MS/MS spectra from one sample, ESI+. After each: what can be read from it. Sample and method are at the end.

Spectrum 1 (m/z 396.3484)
ion at 81.0691, 38 [C6H9+]; ion at 86.0972, 657 [C5H12N+]; ion at 87.0973, 41; ion at 95.0855, 101 [C7H11+]; ion at 109.1023, 40; ion at 121.1018, 53 [C9H13+]; ion at 132.1020, 1000 [C6H14NO2+]; ion at 135.1182, 51; ion at 149.1317, 39 [C11H17+]; ion at 247.2423, 37 [C18H31+]; ion at 265.2516, 48 [C18H33O+]; ion at 350.3421, 35 [C23H44NO+ (loss of CH2O2)]
C24H45NO3, seen as [M+H]+: FA 18:1 amide of leucine. Compound class: N-acyl amide. Elutes at 539 s.

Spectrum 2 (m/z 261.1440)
ion at 84.0445, 1000 [C4H6NO+]; ion at 85.0480, 86; ion at 86.0624, 51; ion at 86.0961, 575 [C5H12N+]; ion at 87.1018, 52; ion at 102.0550, 105 [C4H8NO2+]; ion at 114.0546, 117 [C5H8NO2+]; ion at 130.0500, 244 [C5H8NO3+]; ion at 132.1012, 347 [C6H14NO2+]; ion at 142.0499, 365 [C6H8NO3+]; ion at 143.0539, 36; ion at 152.1086, 108; ion at 156.0693, 38; ion at 169.0859, 102 [C9H13O3+ (loss of C2H8N2O2)]; ion at 170.1192, 87; ion at 197.1273, 31; ion at 198.1130, 353 [C10H16NO3+ (loss of CH5NO2)]; ion at 244.1180, 202 [C11H18NO5+ (loss of NH3)]
[M+H]+ of C11H20N2O5: gamma-Glutamylleucine, CC(C)CC(NC(=O)CCC(N)C(=O)O)C(=O)O, or an isomer much like it. Class: Carboxylic acids and derivatives. Elutes at 67 s.
Chance of each structure for C11H20N2O5 [M+H]+: gamma-Glutamylleucine, CC(C)CC(NC(=O)CCC(N)C(=O)O)C(=O)O: 0.48; gamma-Glu-Ile, CCC(C)C(NC(=O)CCC(N)C(=O)O)C(=O)O: 0.05; CC(C)CC(NC(CCC(N)=O)C(=O)O)C(=O)O: 0.04; Glu-Leu, CC(C)CC(NC(=O)C(N)CCC(=O)O)C(=O)O: 0.03; none of these: 0.40

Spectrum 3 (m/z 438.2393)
ion at 119.0489, 101 [C8H7O+]; ion at 147.0436, 1000 [C9H7O2+]; ion at 148.0473, 131; ion at 169.1315, 36; ion at 204.1005, 646 [C12H14NO2+]; ion at 205.1037, 117; ion at 218.1163, 74; ion at 275.1719, 127; ion at 292.1546, 32; ion at 292.2025, 426 [C16H26N3O2+]; ion at 293.2045, 37; ion at 321.1176, 56; ion at 421.2100, 71 [C25H29N2O4+ (loss of NH3)]; ion at 438.2386, 207 [C25H32N3O4+ (precursor)]
C25H31N3O4, [M+H]+: Dicoumaroyl Spermidine or an isomer (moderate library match). O=C(C=Cc1ccc(O)cc1)NCCCCNCCCNC(=O)C=Cc1ccc(O)cc1. Class: Benzene and substituted derivatives. Elutes at 292 s.

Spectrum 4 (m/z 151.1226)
ion at 97.0050, 34; ion at 109.0761, 142 [C6H9N2+ (loss of C3H6)]; ion at 110.0837, 154; ion at 111.0871, 24; ion at 122.0178, 23; ion at 123.0910, 25 [C7H11N2+ (loss of C2H4)]; ion at 135.0923, 23 [C8H11N2+ (loss of CH4)]; ion at 136.0986, 37 [C8H12N2+•]; ion at 151.1227, 1000 [C9H15N2+ (precursor)]
The ion is C9H15N2+. Elutes at 46 s.

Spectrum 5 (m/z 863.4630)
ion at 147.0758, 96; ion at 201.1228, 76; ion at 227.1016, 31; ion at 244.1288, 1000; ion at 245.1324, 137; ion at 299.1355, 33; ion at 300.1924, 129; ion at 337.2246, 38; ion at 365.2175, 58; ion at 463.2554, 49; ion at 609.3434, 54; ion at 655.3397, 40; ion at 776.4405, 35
No annotation. Elutes at 281 s.

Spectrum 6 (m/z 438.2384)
ion at 112.1125, 61; ion at 119.0477, 56; ion at 147.0437, 1000 [C9H7O2+]; ion at 148.0466, 102; ion at 154.1594, 63; ion at 204.1020, 747 [C12H14NO2+]; ion at 205.1063, 110; ion at 218.1136, 204; ion at 221.1291, 62 [C12H17N2O2+]; ion at 274.1901, 66 [C16H24N3O+]; ion at 275.1742, 144 [C16H23N2O2+]; ion at 292.2002, 269 [C16H26N3O2+]; ion at 293.2007, 54; ion at 421.2067, 72; ion at 438.2408, 192 [C25H32N3O4+ (precursor)]
C25H31N3O4, [M+H]+: Dicoumaroyl Spermidine or an isomer (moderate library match). O=C(C=Cc1ccc(O)cc1)NCCCCNCCCNC(=O)C=Cc1ccc(O)cc1. Compound class: Benzenoids > Benzene and substituted derivatives. Elutes at 291 s.

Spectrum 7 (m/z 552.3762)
ion at 70.0659, 46 [C4H8N+]; ion at 86.0962, 81 [C5H12N+]; ion at 116.0711, 37; ion at 136.0710, 57 [C3H10N3O3+]; ion at 183.1094, 39; ion at 183.1501, 504 [C10H19N2O+]; ion at 184.1541, 55; ion at 211.1080, 44 [C10H15N2O3+]; ion at 211.1434, 665 [C11H19N2O2+]; ion at 212.1460, 135; ion at 229.1538, 1000 [C11H21N2O3+]; ion at 230.1557, 109; ion at 231.1619, 42; ion at 306.2162, 75 [C17H28N3O2+]; ion at 324.2308, 114 [C19H32O4+•]; ion at 342.2380, 120 [C17H32N3O4+]; ion at 439.2838, 37; ion at 552.3755, 212 [C28H50N5O6+ (precursor)]
Likely formula C28H49N5O6 ([M+H]+, ion C28H50N5O6+). Class: Carboxylic acids and derivatives. Elutes at 271 s.
Chance of each structure for C28H49N5O6 [M+H]+: CC(C)CC(N)C(=O)N1CCCC1C(=O)NC(CC(C)C)C(=O)N1CCCC1C(=O)NC(CC(C)C)C(=O)O: 0.33; CCC(C)C(N)C(=O)N1CCCC1C(=O)NC(C(=O)N1CCCC1C(=O)NC(C(=O)O)C(C)CC)C(C)CC (in silico): 0.10; none of these: 0.57

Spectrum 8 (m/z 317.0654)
ion at 153.0172, 146 [C7H5O4+]; ion at 228.0403, 36; ion at 229.0489, 67 [C13H9O4+ (loss of C3H4O3)]; ion at 245.0434, 30 [C13H9O5+ (loss of C3H4O2)]; ion at 246.0516, 49; ion at 257.0442, 71 [C14H9O5+ (loss of C2H4O2)]; ion at 273.0372, 60 [C14H9O6+ (loss of C2H4O)]; ion at 274.0465, 139 [C14H10O6+•]; ion at 275.0518, 28; ion at 285.0389, 125 [C15H9O6+ (loss of CH4O)]; ion at 286.0428, 24; ion at 302.0418, 530 [C15H10O7+•]; ion at 303.0457, 91; ion at 304.0456, 20; ion at 317.0654, 1000 [C16H13O7+ (precursor)]
The ion is C16H13O7+. Class: Flavonoids. Elutes at 301 s.

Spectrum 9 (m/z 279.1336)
ion at 91.0539, 100 [C7H7+]; ion at 116.0709, 216 [C5H10NO2+]; ion at 119.0500, 159 [C8H7O+]; ion at 136.0747, 1000 [C8H10NO+]; ion at 137.0775, 73; ion at 150.1169, 41; ion at 151.1230, 131
Formula C14H18N2O4, ion [M+H]+. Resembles tyrosyl-proline (NC(Cc1ccc(O)cc1)C(=O)N1CCCC1C(=O)O) but not peak for peak; possibly an isomer. (Organic acids and derivatives > Carboxylic acids and derivatives). Elutes at 38 s.

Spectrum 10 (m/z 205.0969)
ion at 91.0541, 50 [C7H7+]; ion at 115.0541, 174 [C9H7+ (loss of C2H6N2O2)]; ion at 117.0588, 117; ion at 118.0648, 923 [C8H8N+ (*c1c[nH]c2ccccc12)]; ion at 119.0678, 70; ion at 130.0646, 163 [C9H8N+ indolylmethyl (quinolinium)]; ion at 132.0802, 297 [C9H10N+ (*Cc1c[nH]c2ccccc12)]; ion at 142.0647, 232 [C10H8N+ (loss of CH5NO2)]; ion at 143.0724, 475 [C10H9N+•]; ion at 144.0800, 496 [C10H10N+ (loss of CH3NO2)]; ion at 145.0835, 44; ion at 146.0595, 1000 [C9H8NO+ (loss of C2H5NO)]; ion at 147.0624, 78; ion at 155.0603, 42; ion at 159.0918, 166 [C10H11N2+ tryptophan immonium]; ion at 160.0756, 32; ion at 170.0600, 189 [C11H8NO+ (loss of H2O + NH3)]; ion at 188.0700, 155 [C11H10NO2+ (loss of NH3)]
Level 2: Tryptophan | C11H12N2O2 | [M+H]+ | NC(Cc1c[nH]c2ccccc12)C(=O)O. Class: Organoheterocyclic compounds > Indoles and derivatives. Elutes at 53 s.

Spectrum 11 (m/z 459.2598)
ion at 70.0662, 144 [C4H8N+]; ion at 98.0612, 63; ion at 126.0536, 173; ion at 169.1337, 358 [C9H17N2O+]; ion at 170.1383, 46; ion at 195.1131, 65 [C10H15N2O2+]; ion at 197.0963, 43 [C14H13O+]; ion at 197.1287, 291 [C10H17N2O2+]; ion at 263.1388, 1000 [C14H19N2O3+]; ion at 264.1429, 214; ion at 360.1919, 975 [C19H26N3O4+ (loss of C5H9NO)]; ion at 361.1939, 219; ion at 459.2616, 37 [C24H35N4O5+ (precursor)]
Likely formula C24H34N4O5 ([M+H]+, ion C24H35N4O5+). Class: Polypeptides. Elutes at 222 s.
Chance of each structure for C24H34N4O5 [M+H]+: CC(C)C(N)C(=O)N1CCCC1C(=O)N1CCCC1C(=O)NC(Cc1ccccc1)C(=O)O (in silico): 0.23; none of these: 0.77

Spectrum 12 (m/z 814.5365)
ion at 87.0445, 26 [C4H7O2+]; ion at 145.0839, 19; ion at 184.0730, 246 [C5H15NO4P+]; ion at 185.0822, 14; ion at 229.1396, 14; ion at 417.2445, 18; ion at 533.3350, 15 [C31H50O5P+]; ion at 591.3820, 19 [C34H56O6P+]; ion at 649.4191, 27; ion at 707.4532, 22; ion at 765.5013, 13; ion at 791.5406, 22; ion at 792.0408, 20; ion at 814.5354, 1000 [C47H77NO8P+ (precursor)]
Formula only (level 4): ion C47H77NO8P+; adduct uncertain. Elutes at 635 s.

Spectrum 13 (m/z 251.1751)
ion at 151.1236, 557 [C9H15N2+]; ion at 152.1260, 98; ion at 164.1180, 24; ion at 174.9852, 37; ion at 251.1754, 1000 [C14H23N2O2+ (precursor)]
The ion is C14H23N2O2+. Elutes at 138 s.

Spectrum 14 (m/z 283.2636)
ion at 69.0708, 281 [C5H9+]; ion at 79.0547, 159 [C6H7+]; ion at 81.0707, 375 [C6H9+]; ion at 83.0861, 384 [C6H11+]; ion at 93.0699, 528 [C7H9+]; ion at 95.0861, 610 [C7H11+]; ion at 97.0652, 454 [C6H9O+]; ion at 97.1014, 599 [C7H13+]; ion at 107.0855, 614 [C8H11+]; ion at 109.1013, 444 [C8H13+]; ion at 111.0807, 327 [C7H11O+]; ion at 111.1177, 128 [C8H15+]; ion at 121.1010, 664 [C9H13+]; ion at 125.0959, 323 [C8H13O+]; ion at 135.1159, 1000 [C10H15+]; ion at 139.1111, 237 [C9H15O+]; ion at 149.1333, 586 [C11H17+]; ion at 153.1278, 190 [C10H17O+]; ion at 163.1488, 334; ion at 177.1642, 183; ion at 191.1800, 134; ion at 247.2419, 117 [C18H31+ (loss of 2 H2O)]
The ion is C18H35O2+. Class: Fatty Acyls. Elutes at 462 s.

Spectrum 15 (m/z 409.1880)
ion at 146.0592, 176 [C9H8NO+]; ion at 159.0896, 39; ion at 188.0701, 1000 [C11H10NO2+]; ion at 189.0741, 135; ion at 205.0964, 221 [C11H13N2O2+]
The ion is C22H25N4O4+. Class: Indoles and derivatives. Elutes at 56 s.
Chance of each structure for C11H12N2O2 [2M+H]+: Tryptophan, NC(Cc1c[nH]c2ccccc12)C(=O)O: 0.30; none of these: 0.70

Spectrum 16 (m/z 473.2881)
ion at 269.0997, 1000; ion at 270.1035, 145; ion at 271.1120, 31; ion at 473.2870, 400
Likely formula C26H42O6 ([M+Na]+, ion C26H42NaO6+). Elutes at 489 s.

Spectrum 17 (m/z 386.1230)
ion at 136.0736, 84; ion at 151.0368, 125; ion at 214.0317, 73; ion at 325.0999, 64; ion at 341.0913, 47; ion at 343.0836, 91; ion at 351.0832, 55 [C20H15O6+ (loss of H2O + NH3)]; ion at 354.0738, 176 [C19H14O7+•]; ion at 357.1027, 89; ion at 368.1138, 120 [C20H18NO6+ (loss of H2O)]; ion at 369.0978, 1000 [C20H17O7+ (loss of NH3)]; ion at 370.1000, 252; ion at 386.1180, 97
Likely formula C20H19NO7 ([M+H]+, ion C20H20NO7+). Elutes at 258 s.

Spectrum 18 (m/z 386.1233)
ion at 151.0392, 209 [C8H7O3+]; ion at 152.0438, 35; ion at 205.0450, 51; ion at 329.0667, 62 [C17H13O7+ (loss of C3H7N)]; ion at 339.0470, 106; ion at 341.0626, 50 [C18H13O7+ (loss of C2H7N)]; ion at 341.0988, 46 [C19H17O6+ (loss of CH3NO)]; ion at 343.0770, 47; ion at 351.0891, 50; ion at 354.0771, 36; ion at 357.0967, 61 [C19H17O7+ (loss of CH3N)]; ion at 368.1100, 47 [C20H18NO6+ (loss of H2O)]; ion at 369.0964, 1000 [C20H17O7+ (loss of NH3)]; ion at 370.0993, 216; ion at 371.1098, 45
The ion is C20H20NO7+. Elutes at 253 s.

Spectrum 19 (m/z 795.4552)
ion at 127.0376, 61 [C6H7O3+]; ion at 141.0180, 380 [C6H5O4+]; ion at 145.0496, 181 [C6H9O4+]; ion at 149.1323, 78 [C11H17+]; ion at 159.0285, 176 [C6H7O5+]; ion at 163.0600, 568 [C6H11O5+]; ion at 177.0402, 116 [C6H9O6+]; ion at 189.1632, 106 [C14H21+]; ion at 191.1797, 248 [C14H23+]; ion at 201.1631, 112 [C15H21+]; ion at 203.1801, 186 [C15H23+]; ion at 205.1947, 378 [C15H25+]; ion at 235.1683, 94 [C15H23O2+]; ion at 247.1691, 209 [C16H23O2+]; ion at 249.1839, 71 [C16H25O2+]; ion at 261.1850, 84 [C17H25O2+]; ion at 321.0786, 59 [C12H17O10+]; ion at 339.0898, 88 [C12H19O11+]; ion at 393.3523, 115 [C29H45+]; ion at 439.3579, 1000 [C30H47O2+]; ion at 440.3600, 360; ion at 441.3616, 59
[M+H]+ of C42H66O14: Zingibroside R1, CC1(C)CCC2(C(=O)O)CCC3(C)C(=CCC4C5(C)CCC(OC6OC(C(=O)O)C(O)C(O)C6OC6OC(CO)C(O)C(O)C6O)C(C)(C)C5CCC43C)C2C1, or an isomer much like it. Class: Prenol lipids. Elutes at 373 s.
Chance of each structure for C42H66O14 [M+H]+: Zingibroside R1, CC1(C)CCC2(C(=O)O)CCC3(C)C(=CCC4C5(C)CCC(OC6OC(C(=O)O)C(O)C(O)C6OC6OC(CO)C(O)C(O)C6O)C(C)(C)C5CCC43C)C2C1: 0.36; CC1(C)CCC2(C(=O)O)CCC3(C)C(=CCC4C5(C)CCC(OC6OC(C(=O)O)C(O)C(OC7OC(CO)C(O)C(O)C7O)C6O)C(C)(C)C5CCC43C)C2C1: 0.10; Calendulaglycoside E, CC1(C)CCC2(C(=O)O)CCC3(C)C(=CCC4C5(C)CCC(OC6OC(C(=O)O)C(OC7OC(CO)C(O)C(O)C7O)C(O)C6O)C(C)(C)C5CCC43C)C2C1: 0.08; CC1CCC2(C(=O)OC3OC(CO)C(O)C(O)C3O)CCC3(C)C(=CCC4C5(C)CCC(OC6OC(C(=O)O)C(O)C(O)C6O)C(C)(C)C5CCC43C)C2C1C: 0.06; none of these: 0.40

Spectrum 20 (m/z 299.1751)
ion at 103.0544, 32 [C8H7+]; ion at 107.0485, 39 [C7H7O+]; ion at 110.0741, 11; ion at 131.0493, 18 [C9H7O+]; ion at 135.0896, 11; ion at 149.1068, 72 [C9H13N2+]; ion at 150.1137, 103 [C9H14N2+•]; ion at 151.1227, 353 [C9H15N2+]; ion at 152.1259, 39; ion at 163.1232, 72 [C10H15N2+]; ion at 164.1287, 39; ion at 165.1332, 12; ion at 207.1134, 32 [C11H15N2O2+ (loss of C7H8)]; ion at 208.1195, 107 [C11H16N2O2+•]; ion at 209.1236, 13; ion at 299.1752, 1000 [C18H23N2O2+ (precursor)]
The ion is best explained as C18H23N2O2+. Elutes at 236 s.

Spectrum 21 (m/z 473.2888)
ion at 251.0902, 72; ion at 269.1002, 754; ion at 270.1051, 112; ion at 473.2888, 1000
Likely formula C26H42O6 ([M+Na]+, ion C26H42NaO6+). Elutes at 483 s.

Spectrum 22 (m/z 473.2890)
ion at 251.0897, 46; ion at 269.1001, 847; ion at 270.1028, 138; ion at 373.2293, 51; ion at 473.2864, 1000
Likely formula C26H42O6 ([M+Na]+, ion C26H42NaO6+). Elutes at 470 s.

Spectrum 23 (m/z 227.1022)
ion at 70.0652, 263 [C4H8N+]; ion at 84.0443, 1000 [C4H6NO+]; ion at 85.0469, 65; ion at 100.0755, 47 [C5H10NO+]; ion at 116.0696, 876 [C5H10NO2+]; ion at 117.0749, 59; ion at 120.0781, 47; ion at 181.0966, 212 [C9H13N2O2+ (loss of CH2O2)]; ion at 227.1027, 60 [C10H15N2O4+ (precursor)]
The ion is C10H15N2O4+. Class: Carboxylic acids and derivatives. Elutes at 33 s.

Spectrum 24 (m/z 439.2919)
ion at 70.0652, 152 [C4H8N+]; ion at 86.0991, 36; ion at 98.0607, 72 [C5H8NO+]; ion at 126.0554, 67 [C6H8NO2+]; ion at 147.0411, 113; ion at 167.1163, 31; ion at 183.1484, 158 [C10H19N2O+]; ion at 184.1525, 61; ion at 204.1003, 47; ion at 211.1410, 117 [C6H19N4O4+]; ion at 229.1549, 1000 [C11H21N2O3+]; ion at 230.1600, 116; ion at 275.1821, 36; ion at 326.2082, 748; ion at 327.2109, 200
Likely formula C22H38N4O5 ([M+H]+, ion C22H39N4O5+). Class: Polypeptides. Elutes at 226 s.
Chance of each structure for C22H38N4O5 [M+H]+: CC(C)CC(N)C(=O)N1CCCC1C(=O)N1CCCC1C(=O)NC(CC(C)C)C(=O)O: 0.13; CCC(C)C(N)C(=O)N1CCCC1C(=O)N1CCCC1C(=O)NC(CC(C)C)C(=O)O (in silico): 0.06; CCC(C)C(N)C(=O)N1CCCC1C(=O)N1CCCC1C(=O)NC(C(=O)O)C(C)CC (in silico): 0.05; CCC(C)C(NC(=O)C1CCCN1C(=O)C1CCCN1C(=O)C(N)CC(C)C)C(=O)O (in silico): 0.04; none of these: 0.72

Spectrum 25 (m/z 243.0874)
ion at 103.0531, 75 [C8H7+]; ion at 118.0661, 37 [C8H8N+]; ion at 130.0650, 140 [C9H8N+]; ion at 145.0758, 153 [C9H9N2+ (loss of C3H2N2O2)]; ion at 157.0647, 68; ion at 170.0708, 228 [C10H8N3+ (loss of C2H3NO2)]; ion at 172.0868, 1000 [C10H10N3+ (loss of C2HNO2)]; ion at 173.0896, 110; ion at 190.0951, 36; ion at 198.0666, 693 [C11H8N3O+ (loss of CH3NO)]; ion at 199.0698, 50; ion at 200.0834, 92; ion at 216.0768, 767 [C11H10N3O2+ (loss of HCN)]; ion at 217.0775, 79; ion at 225.0729, 38; ion at 243.0870, 617 [C12H11N4O2+ (precursor)]
Neutral formula C12H10N4O2 ([M+H]+); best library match lumichrome, SMILES Cc1cc2nc3c(=O)[nH]c(=O)[nH]c3nc2cc1C. (Pteridines and derivatives). Elutes at 241 s.

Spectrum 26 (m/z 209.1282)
ion at 149.1068, 1000 [C9H13N2+ (loss of C2H4O2)]; ion at 150.1096, 78; ion at 163.1223, 32; ion at 191.1184, 146 [C11H15N2O+ (loss of H2O)]; ion at 209.1275, 106 [C11H17N2O2+ (precursor)]
The ion is C11H17N2O2+. Elutes at 40 s.

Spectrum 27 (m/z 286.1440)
ion at 115.0537, 112 [C9H7+]; ion at 135.0431, 244 [C8H7O2+]; ion at 143.0486, 193 [C10H7O+]; ion at 151.0962, 35; ion at 159.0445, 37 [C10H7O2+]; ion at 171.0439, 148 [C11H7O2+]; ion at 173.0591, 75 [C11H9O2+ (*C=CC=Cc1ccc2c(c1)OCO2)]; ion at 201.0545, 1000 [C12H9O3+ (*C(=O)C=CC=Cc1ccc2c(c1)OCO2)]; ion at 202.0581, 126; ion at 286.1431, 140 [C17H20NO3+ (precursor)]
C17H19NO3, seen as [M+H]+. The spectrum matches Piperine, O=C(C=CC=Cc1ccc2c(c1)OCO2)N1CCCCC1 (MSI level 2). Class: Alkaloids and derivatives. Elutes at 360 s.

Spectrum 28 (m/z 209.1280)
ion at 149.1068, 1000 [C9H13N2+ (loss of C2H4O2)]; ion at 150.1109, 102; ion at 163.1204, 42; ion at 191.1169, 211 [C11H15N2O+ (loss of H2O)]; ion at 209.1285, 135 [C11H17N2O2+ (precursor)]
The ion is C11H17N2O2+. Elutes at 41 s.

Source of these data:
Source given for the study: food fermentation metagenome
Acquired on: maXis
Preparation in this study: Standard ethanol extraction; C18 reversed-phase UHPLC on a Bruker maXis Impact, positive polarity LC-MS/MS.
Sample metadata: extract: ethanol; food category: Cheese_cow_semi_hard_or_soft; method: C18 RP-UHPLC, positive, maXis Impact; material: washed cheese
Dataset: GFOP - Food - Plate7 cheese
